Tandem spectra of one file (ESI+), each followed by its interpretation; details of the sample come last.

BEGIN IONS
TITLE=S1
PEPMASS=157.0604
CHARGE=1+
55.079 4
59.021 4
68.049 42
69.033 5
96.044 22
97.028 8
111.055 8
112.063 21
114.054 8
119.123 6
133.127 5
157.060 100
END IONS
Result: Ion C6H9N2O3+, likely [M+H]+ of C6H8N2O3; structure open. Confidence 0.95. Eluted at 4.5 min. Collision energy 35.
Possible structures for C6H8N2O3 [M+H]+ (probability): 2-(2-amino-4-methyl-1,3-oxazol-5-yl)acetic acid, Cc1nc(N)oc1CC(=O)O (0.48); CC1=NC(=O)NC(C(=O)O)C1 (in silico) (0.03); none of these (0.49)
Peak assignments: 68.049 C4H6N+ (loss of C2H3NO3); 69.033 C4H5O+ (loss of C2H4N2O2); 96.044 C5H6NO+ (loss of CH3NO2); 97.028 C5H5O2+ (loss of CH4N2O); 111.055 C5H7N2O+ (loss of CH2O2); 114.054 C5H8NO2+ (loss of HNCO); 157.060 C6H9N2O3+ precursor

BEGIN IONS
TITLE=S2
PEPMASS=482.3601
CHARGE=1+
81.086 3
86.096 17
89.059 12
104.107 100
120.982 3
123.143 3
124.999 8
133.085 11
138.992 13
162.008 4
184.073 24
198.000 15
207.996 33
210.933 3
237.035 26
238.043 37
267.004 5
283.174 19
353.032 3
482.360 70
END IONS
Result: Ion C24H53NO6P+, likely [M+H]+ of C24H52NO6P; structure open. Likely class: Glycerophospholipids. Confidence 0.94. Eluted at 4.5 min. Collision energy 35.
Peak assignments: 86.096 C5H12N+; 104.107 C5H14NO+; 124.999 C2H6O4P+; 184.073 C5H15NO4P+; 482.360 C24H53NO6P+ precursor

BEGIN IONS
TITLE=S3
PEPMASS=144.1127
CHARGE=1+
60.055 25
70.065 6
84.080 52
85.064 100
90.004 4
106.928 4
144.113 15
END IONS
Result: Ion C6H14N3O+, likely [M+H]+ of C6H13N3O; structure open. Confidence 0.99. Eluted at 4.6 min. Collision energy 35.
Possible structures for C6H13N3O [M+H]+ (probability): 2-(4-oxopentyl)guanidine, CC(=O)CCCN=C(N)N (0.28); none of these (0.72)
Peak assignments: 70.065 C4H8N+ (loss of C2H6N2O); 84.080 C5H10N+ (loss of CH4N2O); 85.064 C5H9O+ (loss of CH5N3); 144.113 C6H14N3O+ precursor

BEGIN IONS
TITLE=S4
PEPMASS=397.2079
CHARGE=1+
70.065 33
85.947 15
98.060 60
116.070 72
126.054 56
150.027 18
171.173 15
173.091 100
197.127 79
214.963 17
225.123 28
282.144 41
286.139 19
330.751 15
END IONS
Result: Ion C18H29N4O6+, likely [M+H]+ of C18H28N4O6; structure open. Likely class: Polypeptides. Confidence 0.94. Eluted at 4.6 min. Collision energy 35.
Possible structures for C18H28N4O6 [M+H]+ (probability): CC(C)C(NC(=O)C1CCCN1C=O)C(=O)NCC(=O)N1CCCC1C(=O)O (in silico) (0.20); none of these (0.80)
Peak assignments: 70.065 C4H8N+; 98.060 C5H8NO+; 116.070 C5H10NO2+; 126.054 C6H8NO2+; 171.173 C11H23O+; 173.091 C7H13N2O3+; 197.127 C10H17N2O2+; 225.123 C11H17N2O3+ (loss of C7H12N2O3); 282.144 C13H20N3O4+ (loss of C5H9NO2); 286.139 C12H20N3O5+ (loss of C6H9NO)

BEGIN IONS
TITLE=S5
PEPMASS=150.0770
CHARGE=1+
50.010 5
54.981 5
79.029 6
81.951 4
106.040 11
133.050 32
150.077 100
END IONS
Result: Ion C6H8N5+, likely [M+H]+ of C6H7N5; structure open. Confidence 0.95. Eluted at 4.6 min. Collision energy 35.
Possible structures for C6H7N5 [M+H]+ (probability): 6-amino-9-methyl-9H-purin-9-ium, CN1C=Nc2c(N)ncnc21 (0.15); 7-Methyladenine, Cn1cnc2ncnc(N)c21 (0.09); none of these (0.76)
Peak assignments: 79.029 C4H3N2+ (loss of C2H5N3); 106.040 C5H4N3+ (loss of CH4N2); 133.050 C6H5N4+ (loss of NH3); 150.077 C6H8N5+ precursor

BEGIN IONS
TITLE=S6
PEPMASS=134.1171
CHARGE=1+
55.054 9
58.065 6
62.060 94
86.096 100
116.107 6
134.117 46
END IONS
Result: Ion formula C6H16NO2+; adduct and structure open. Confidence 0.99. Eluted at 4.7 min. Collision energy 35.
Peak assignments: 55.054 C4H7+ (loss of C2H9NO2); 58.065 C3H8N+ (loss of C3H8O2); 62.060 C2H8NO+ (loss of C4H8O); 86.096 C5H12N+ (loss of CH4O2); 116.107 C6H14NO+ (loss of H2O); 134.117 C6H16NO2+ precursor

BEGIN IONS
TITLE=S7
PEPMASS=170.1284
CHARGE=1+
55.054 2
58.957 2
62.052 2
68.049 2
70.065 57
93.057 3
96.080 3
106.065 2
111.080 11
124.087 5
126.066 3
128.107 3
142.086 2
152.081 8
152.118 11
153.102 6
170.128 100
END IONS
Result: Ion formula C8H16N3O+; adduct and structure open. Confidence 0.98. Eluted at 4.7 min. Collision energy 35.
Peak assignments: 68.049 C4H6N+ (loss of C4H10N2O); 70.065 C4H8N+ (loss of C4H8N2O); 96.080 C6H10N+ (loss of C2H6N2O); 111.080 C7H11O+ (loss of CH5N3); 124.087 C6H10N3+ (loss of C2H6O); 126.066 C5H8N3O+ (loss of C3H8); 128.107 C7H14NO+ (loss of CH2N2); 152.118 C8H14N3+ (loss of H2O); 153.102 C8H13N2O+ (loss of NH3); 170.128 C8H16N3O+ precursor

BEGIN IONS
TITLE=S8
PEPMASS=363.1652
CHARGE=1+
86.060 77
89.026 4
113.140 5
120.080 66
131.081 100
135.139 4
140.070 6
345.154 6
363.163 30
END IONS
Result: Ion C17H23N4O5+, likely [M+H]+ of C17H22N4O5; structure open. Confidence 0.75. Eluted at 4.7 min. Collision energy 35.
Possible structures for C17H22N4O5 [M+H]+ (probability): NC(=O)C1CC(O)CN1C(=O)C(Cc1ccccc1)NC(=O)CNC=O (in silico) (0.14); none of these (0.86)
Peak assignments: 86.060 C4H8NO+; 120.080 C8H10N+; 131.081 C5H11N2O2+; 140.070 C7H10NO2+; 345.154 C17H21N4O4+ (loss of H2O); 363.163 C17H23N4O5+ precursor

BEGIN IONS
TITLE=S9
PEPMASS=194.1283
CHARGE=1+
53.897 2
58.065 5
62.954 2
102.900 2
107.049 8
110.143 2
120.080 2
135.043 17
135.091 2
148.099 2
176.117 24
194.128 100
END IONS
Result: Ion formula C10H16N3O+; adduct and structure open. Confidence 0.98. Eluted at 4.8 min. Collision energy 35.
Peak assignments: 58.065 C3H8N+ (loss of C7H8N2O); 107.049 C7H7O+ (loss of C3H9N3); 120.080 C8H10N+ (loss of C2H6N2O); 135.091 C8H11N2+ (loss of C2H5NO); 176.117 C10H14N3+ (loss of H2O); 194.128 C10H16N3O+ precursor

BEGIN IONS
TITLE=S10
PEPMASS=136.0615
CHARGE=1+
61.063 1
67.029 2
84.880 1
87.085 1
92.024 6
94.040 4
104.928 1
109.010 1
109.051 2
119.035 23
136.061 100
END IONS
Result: Level 2: Adenine | C5H5N5 | [M+H]+ | Nc1ncnc2[nH]cnc12 Isomers are not excluded. Class: Imidazopyrimidines. Eluted at 4.8 min. Collision energy 35.
Peak assignments: 67.029 C3H3N2+ (loss of C2H3N3); 92.024 C4H2N3+ (loss of CH4N2); 94.040 C4H4N3+ (loss of CH2N2); 109.051 C4H5N4+ (loss of HCN); 119.035 C5H3N4+ (loss of NH3); 136.061 C5H6N5+ precursor

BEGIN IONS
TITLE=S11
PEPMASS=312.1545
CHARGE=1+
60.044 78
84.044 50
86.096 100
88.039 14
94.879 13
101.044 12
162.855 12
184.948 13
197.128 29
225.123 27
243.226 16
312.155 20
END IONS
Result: Ion formula C14H22N3O5+; adduct and structure open. Confidence 1.00. Eluted at 4.8 min. Collision energy 35.
Peak assignments: 60.044 C2H6NO+; 84.044 C4H6NO+; 86.096 C5H12N+; 88.039 C3H6NO2+; 197.128 C10H17N2O2+ (loss of C4H5NO3); 225.123 C11H17N2O3+ (loss of C3H5NO2); 312.155 C14H22N3O5+ precursor

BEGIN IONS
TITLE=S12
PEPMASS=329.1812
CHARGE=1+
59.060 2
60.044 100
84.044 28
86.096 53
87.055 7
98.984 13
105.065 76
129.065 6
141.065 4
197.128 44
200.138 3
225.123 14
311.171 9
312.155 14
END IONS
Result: Ion C14H25N4O5+, likely [M+H]+ of C14H24N4O5; structure open. Confidence 0.96. Eluted at 4.8 min. Collision energy 35.
Possible structures for C14H24N4O5 [M+H]+ (probability): CC(C)CC(NC(=O)C1CCC(=O)N1)C(=O)NC(CO)C(N)=O (in silico) (0.15); none of these (0.85)
Peak assignments: 60.044 C2H6NO+; 84.044 C4H6NO+; 86.096 C5H12N+; 87.055 C3H7N2O+; 105.065 C3H9N2O2+; 129.065 C5H9N2O2+; 141.065 C6H9N2O2+ (loss of C8H16N2O3); 197.128 C10H17N2O2+ (loss of C4H8N2O3); 225.123 C11H17N2O3+ (loss of C3H8N2O2); 311.171 C14H23N4O4+ (loss of H2O); 312.155 C14H22N3O5+ (loss of NH3)

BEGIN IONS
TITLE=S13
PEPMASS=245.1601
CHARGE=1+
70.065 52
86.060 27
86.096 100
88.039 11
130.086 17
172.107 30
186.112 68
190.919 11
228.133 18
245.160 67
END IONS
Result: Ion C10H21N4O3+, likely [M+H]+ of C10H20N4O3; structure open. Confidence 0.86. Eluted at 4.9 min. Collision energy 35.
Possible structures for C10H20N4O3 [M+H]+ (probability): CCC(=O)NC(CCCN=C(N)N)C(=O)OC (0.05); C4:0 N-Acyl Arginine, CCCC(=O)NC(CCCNC(=N)N)C(=O)O (in silico) (0.05); none of these (0.90)
Peak assignments: 70.065 C4H8N+ (loss of C6H13N3O3); 86.060 C4H8NO+ (loss of C6H13N3O2); 86.096 C5H12N+ (loss of C5H9N3O3); 88.039 C3H6NO2+ (loss of C7H15N3O); 130.086 C6H12NO2+ (loss of C4H9N3O); 172.107 C7H14N3O2+ (loss of C3H7NO); 186.112 C9H16NO3+ (loss of CH5N3); 228.133 C10H18N3O3+ (loss of NH3); 245.160 C10H21N4O3+ precursor

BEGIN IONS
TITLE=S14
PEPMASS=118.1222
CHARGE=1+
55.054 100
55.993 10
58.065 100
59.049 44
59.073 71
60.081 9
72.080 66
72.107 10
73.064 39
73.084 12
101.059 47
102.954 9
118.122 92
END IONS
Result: Ion formula C6H16NO+; adduct and structure open. Confidence 1.00. Eluted at 4.9 min. Collision energy 35.
Peak assignments: 55.054 C4H7+ (loss of C2H9NO); 58.065 C3H8N+ (loss of C3H8O); 59.049 C3H7O+ (loss of C3H9N); 60.081 C3H10N+ (loss of C3H6O); 72.080 C4H10N+ (loss of C2H6O); 73.064 C4H9O+ (loss of C2H7N); 118.122 C6H16NO+ precursor

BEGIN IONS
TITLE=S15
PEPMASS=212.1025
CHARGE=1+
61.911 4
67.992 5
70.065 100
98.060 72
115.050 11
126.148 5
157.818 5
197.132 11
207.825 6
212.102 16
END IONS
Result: Ion formula C9H14N3O3+; adduct and structure open. Confidence 1.00. Eluted at 4.9 min. Collision energy 35.
Peak assignments: 70.065 C4H8N+ (loss of C5H6N2O3); 98.060 C5H8NO+ (loss of C4H6N2O2); 115.050 C4H7N2O2+ (loss of C5H7NO); 212.102 C9H14N3O3+ precursor

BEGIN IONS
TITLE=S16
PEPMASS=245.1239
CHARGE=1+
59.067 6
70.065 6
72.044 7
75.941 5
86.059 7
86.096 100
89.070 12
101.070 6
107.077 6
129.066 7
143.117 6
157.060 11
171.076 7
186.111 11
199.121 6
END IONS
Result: Ion C9H17N4O4+, likely [M+H]+ of C9H16N4O4; structure open. Likely class: Carboxylic acids and derivatives. Confidence 0.84. Eluted at 4.9 min. Collision energy 35.
Peak assignments: 70.065 C4H8N+ (loss of C5H9N3O4); 72.044 C3H6NO+ (loss of C6H11N3O3); 86.059 C4H8NO+ (loss of C5H9N3O3); 86.096 C5H12N+ (loss of C4H5N3O4); 89.070 C3H9N2O+ (loss of C6H8N2O3); 101.070 C4H9N2O+ (loss of C5H8N2O3); 129.066 C5H9N2O2+ (loss of C4H8N2O2); 143.117 C7H15N2O+ (loss of C2H2N2O3); 157.060 C6H9N2O3+ (loss of C3H8N2O); 171.076 C7H11N2O3+ (loss of C2H6N2O)

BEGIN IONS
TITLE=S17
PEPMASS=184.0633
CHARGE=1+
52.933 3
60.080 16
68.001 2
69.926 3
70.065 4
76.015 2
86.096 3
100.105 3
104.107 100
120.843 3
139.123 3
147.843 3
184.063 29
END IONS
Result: Ion formula C5H14NO4S+; adduct and structure open. Likely class: Organic sulfuric acids and derivatives. Confidence 1.00. Eluted at 4.9 min. Collision energy 35.
Peak assignments: 60.080 C3H10N+ (loss of C2H4O4S); 104.107 C5H14NO+ (loss of SO3); 184.063 C5H14NO4S+ precursor

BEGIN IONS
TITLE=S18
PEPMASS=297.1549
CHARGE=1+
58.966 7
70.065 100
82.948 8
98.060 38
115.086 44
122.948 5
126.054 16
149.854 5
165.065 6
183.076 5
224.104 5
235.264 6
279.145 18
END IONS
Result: Ion C13H21N4O4+, likely [M+H]+ of C13H20N4O4; structure open. Confidence 0.97. Eluted at 5.0 min. Collision energy 35.
Possible structures for C13H20N4O4 [M+H]+ (probability): NC(=O)C1CCCN1C(=O)CNC(=O)C1CCCN1C=O (in silico) (0.13); CC(NC(=O)C1CCC(=O)N1)C(=O)N1CCCC1C(N)=O (0.04); none of these (0.83)
Peak assignments: 70.065 C4H8N+; 98.060 C5H8NO+ (loss of C8H13N3O3); 115.086 C5H11N2O+ (loss of C8H10N2O3); 126.054 C6H8NO2+ (loss of C7H13N3O2); 165.065 C8H9N2O2+ (loss of C5H12N2O2); 183.076 C8H11N2O3+ (loss of C5H10N2O); 279.145 C13H19N4O3+ (loss of H2O)

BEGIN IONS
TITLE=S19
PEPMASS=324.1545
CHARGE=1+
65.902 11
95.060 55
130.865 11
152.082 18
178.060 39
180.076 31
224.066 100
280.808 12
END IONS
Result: Ion formula C15H22N3O5+; adduct and structure open. Confidence 0.96. Eluted at 5.1 min. Collision energy 35.
Peak assignments: 95.060 C5H7N2+; 152.082 C7H10N3O+ (loss of C8H12O4); 178.060 C8H8N3O2+ (loss of C7H14O3); 180.076 C8H10N3O2+ (loss of C7H12O3); 224.066 C9H10N3O4+ (loss of C6H12O)

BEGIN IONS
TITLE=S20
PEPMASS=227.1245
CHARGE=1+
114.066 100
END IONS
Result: Ion formula C8H15N6O2+; adduct and structure open. Confidence 0.99. Eluted at 5.1 min. Collision energy 35.
Peak assignments: 114.066 C4H8N3O+ (loss of C4H7N3O)

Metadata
Source: Homo sapiens
MS platform: Obitrap ID-X Tribrid
Decomposition stage: Fresh
Clinical group: deceased body donor
Time: 2-10 days (fresh, pre-placement)
Material: tibial bone
Method: HILIC, positive ESI, metabolomics
Title: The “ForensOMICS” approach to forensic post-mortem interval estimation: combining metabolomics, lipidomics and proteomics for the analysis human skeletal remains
